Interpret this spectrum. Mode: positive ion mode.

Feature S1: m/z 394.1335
(376.1231 62) [C15H22NO10+], (358.1127 52) [C15H20NO9+], (316.1015 36) [C13H18NO8+], (298.0917 16) [C13H16NO7+], (256.0814 17) [C11H14NO6+], (238.0711 38), (220.0600 17), (214.0713 11) [C9H12NO5+], (196.0600 47) [C9H10NO4+], (192.0655 10) [C10H10NO3+], (182.0451 32) [C8H8NO4+], (179.0336 100) [C9H7O4+], (178.0496 49) [C9H8NO3+], (168.0650 10) [C8H10NO3+], (151.0387 54) [C8H7O3+], (150.0548 54) [C8H8NO2+], (138.0546 12) [C7H8NO2+], (136.0393 24) [C7H6NO2+], (134.0598 22) [C8H8NO+], (132.1020 17) [C6H14NO2+], (132.0441 13) [C8H6NO+], (128.0339 10) [C5H6NO3+], (123.0436 15) [C7H7O2+], (122.0599 28) [C7H8NO+], (107.0490 14) [C7H7O+], (106.0651 14) [C7H8N+], (105.0332 10) [C7H5O+], (98.0601 11) [C5H8NO+], (95.0489 12) [C6H7O+], (94.0652 10) [C6H8N+], (86.0963 37) [C5H12N+], (85.0283 21) [C4H5O2+], (84.0443 18) [C4H6NO+], (81.0333 17) [C5H5O+], (79.0540 14) [C6H7+], (60.0446 30) [C2H6NO+]
Annotation: Ion formula C15H24NO11+; adduct and structure open. Confidence 1.00. Retention time: 511 s.

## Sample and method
Source: Mus musculus
Mass spectrometer: Q Exactive
Sample: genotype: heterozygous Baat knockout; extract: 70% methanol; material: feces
Title: BAAT knockout mouse metabolome
